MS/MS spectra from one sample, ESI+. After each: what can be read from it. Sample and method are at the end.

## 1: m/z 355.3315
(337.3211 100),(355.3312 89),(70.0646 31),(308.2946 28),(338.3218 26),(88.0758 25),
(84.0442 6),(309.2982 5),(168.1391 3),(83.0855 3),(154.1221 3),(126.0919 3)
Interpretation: C21H43N2O2+; most likely C21H42N2O2 as [M+H]+. No structure assigned. Eluted at 11.0 min.
Peaks: 70.0646: C4H8N+ | 84.0442: C4H6NO+ | 88.0758: C4H10NO+ | 308.2946: C20H38NO+ loss of CH5NO | 337.3211: C21H41N2O+ loss of H2O | 355.3312: C21H43N2O2+ (precursor)

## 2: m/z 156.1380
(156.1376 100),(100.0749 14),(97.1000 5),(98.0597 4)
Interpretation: C9H18NO+; most likely C9H17NO as [M+H]+. No structure assigned. Eluted at 11.1 min.
Peaks: 98.0597: C5H8NO+ loss of C4H10 | 100.0749: C5H10NO+ loss of C4H8 | 156.1376: C9H18NO+ (precursor)

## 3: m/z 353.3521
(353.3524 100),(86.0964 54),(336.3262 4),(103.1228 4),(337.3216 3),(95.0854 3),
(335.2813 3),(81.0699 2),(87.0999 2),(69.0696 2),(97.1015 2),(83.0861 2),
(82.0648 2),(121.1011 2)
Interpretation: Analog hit: a known compound | CCCCCCCCCCCC(=O)NCCCCCN | [M+H]+ | delta +68.0626 | +C5H8. (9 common, 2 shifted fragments) Ion C22H45N2O+, neutral C22H44N2O. Treat the relationship as a lead only. Eluted at 11.5 min.
Peaks: 69.0696: C5H9+ | 81.0699: C6H9+ | 83.0861: C6H11+ | 86.0964: C5H12N+ | 95.0854: C7H11+ | 97.1015: C7H13+ | 103.1228: C5H15N2+ | 336.3262: C22H42NO+ loss of NH3 | 353.3524: C22H45N2O+ (precursor)

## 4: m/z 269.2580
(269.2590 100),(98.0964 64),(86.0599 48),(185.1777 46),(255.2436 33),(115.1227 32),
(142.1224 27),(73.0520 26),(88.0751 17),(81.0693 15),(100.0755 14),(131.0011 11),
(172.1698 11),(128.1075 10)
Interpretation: Composition C16H33N2O+; not identified further. Eluted at 11.9 min.
Peaks: 81.0693: C6H9+ loss of C10H24N2O | 86.0599: C4H8NO+ loss of C12H25N | 88.0751: C4H10NO+ loss of C12H23N | 98.0964: C6H12N+ loss of C10H21NO | 100.0755: C5H10NO+ loss of C11H23N | 115.1227: C6H15N2+ loss of C10H18O | 128.1075: C7H14NO+ loss of C9H19N | 142.1224: C8H16NO+ loss of C8H17N | 172.1698: C10H22NO+ loss of C6H11N | 255.2436: C15H31N2O+ loss of CH2 | 269.2590: C16H33N2O+ (precursor)

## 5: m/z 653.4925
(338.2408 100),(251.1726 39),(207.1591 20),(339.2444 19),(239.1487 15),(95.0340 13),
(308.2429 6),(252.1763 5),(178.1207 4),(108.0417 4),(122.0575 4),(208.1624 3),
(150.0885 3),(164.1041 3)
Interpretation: Unknown. Eluted at 11.9 min.

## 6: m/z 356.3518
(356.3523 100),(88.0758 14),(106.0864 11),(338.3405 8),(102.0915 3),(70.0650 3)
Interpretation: Composition C22H46NO2+; not identified further. Eluted at 12.3 min.
Chance of each structure: n-oleyldiethanolamine, CCCCCCCCC=CCCCCCCCCN(CCO)CCO as [M+H]+, p=41% | 16-cyclohexylhexadecanoic acid, O=C(O)CCCCCCCCCCCCCCCC1CCCCC1 as [M+NH4]+, p=19% | other, p=40%
Peaks: 70.0650: C4H8N+ | 88.0758: C4H10NO+ | 102.0915: C5H12NO+ | 106.0864: C4H12NO2+ | 338.3405: C22H44NO+ loss of H2O | 356.3523: C22H46NO2+ (precursor)

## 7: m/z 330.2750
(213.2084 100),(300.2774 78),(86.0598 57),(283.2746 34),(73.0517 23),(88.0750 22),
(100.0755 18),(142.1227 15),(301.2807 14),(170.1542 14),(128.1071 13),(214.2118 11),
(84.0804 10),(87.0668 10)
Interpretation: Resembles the [M+H]+ spectrum of Fragin (CCCCCCCC(=O)NCC(C(C)C)[N+]([O-])=NO, m/z 274.2125); the precursor differs by +C4H8. (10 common, 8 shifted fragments) That gives C17H35N3O3 ([M+H]+). Probably C4H8 more (longer chain); the site is not known. Eluted at 12.8 min.
Peaks: 84.0804: C5H10N+ | 86.0598: C4H8NO+ | 88.0750: C4H10NO+ | 100.0755: C5H10NO+ | 128.1071: C7H14NO+ | 142.1227: C8H16NO+ loss of C9H20N2O2 | 170.1542: C10H20NO+ loss of C7H16N2O2

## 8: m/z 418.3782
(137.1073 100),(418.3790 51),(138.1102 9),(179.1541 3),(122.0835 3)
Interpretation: Composition C26H48N3O+; not identified further. Eluted at 13.3 min.
Peaks: 137.1073: C8H13N2+ | 418.3790: C26H48N3O+ (precursor)

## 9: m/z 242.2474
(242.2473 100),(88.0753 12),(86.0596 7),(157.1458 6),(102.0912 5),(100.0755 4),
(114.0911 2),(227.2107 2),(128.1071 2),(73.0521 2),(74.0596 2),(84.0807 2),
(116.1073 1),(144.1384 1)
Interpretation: C15H32NO+; most likely C15H31NO as [M+H]+. No structure assigned. Eluted at 13.5 min.
Peaks: 74.0596: C3H8NO+ loss of C12H24 | 84.0807: C5H10N+ loss of C10H22O | 86.0596: C4H8NO+ loss of C11H24 | 88.0753: C4H10NO+ loss of C11H22 | 100.0755: C5H10NO+ loss of C10H22 | 102.0912: C5H12NO+ loss of C10H20 | 114.0911: C6H12NO+ loss of C9H20 | 116.1073: C6H14NO+ loss of C9H18 | 128.1071: C7H14NO+ loss of C8H18 | 144.1384: C8H18NO+ loss of C7H14 | 242.2473: C15H32NO+ (precursor)

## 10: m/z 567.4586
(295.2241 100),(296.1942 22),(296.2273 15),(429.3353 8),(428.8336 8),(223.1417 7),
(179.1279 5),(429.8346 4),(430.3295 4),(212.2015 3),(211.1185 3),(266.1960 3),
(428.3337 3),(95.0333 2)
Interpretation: Composition C32H64NaO6+; not identified further. Likely class: Fatty Acyls. Eluted at 13.9 min.
Peaks: 179.1279: C8H19O4+ | 295.2241: C16H32NaO3+

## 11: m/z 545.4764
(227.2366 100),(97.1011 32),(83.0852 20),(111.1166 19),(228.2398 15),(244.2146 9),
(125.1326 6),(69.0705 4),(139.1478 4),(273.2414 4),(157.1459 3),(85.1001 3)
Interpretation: Composition C32H65O6+; not identified further. This ion alone may not settle the call. Eluted at 13.9 min.
Peaks: 69.0705: C5H9+ | 83.0852: C6H11+ | 97.1011: C7H13+ | 111.1166: C8H15+ | 125.1326: C9H17+ | 227.2366: C15H31O+

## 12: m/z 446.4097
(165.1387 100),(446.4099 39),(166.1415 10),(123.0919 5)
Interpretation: Composition C28H52N3O+; not identified further. Eluted at 14.0 min.
Peaks: 123.0919: C7H11N2+ | 165.1387: C10H17N2+ | 446.4099: C28H52N3O+ (precursor)

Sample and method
Sample origin: Burkholderia
Mass spectrometer: impact
Preparation in this study: Cultures grown in LB for 24 or 48 h, extracted with ethyl acetate or solid-phase extraction, resuspended in solvent; LC-MS/MS on a Bruker impact QTOF.
Strain: Burkholderia cenocepacia K56-2
Medium: LB
Extract: ethyl acetate
Project: Burkholderia trimethoprim LB
Tags: Burkholderia, Trimethoprim
Repository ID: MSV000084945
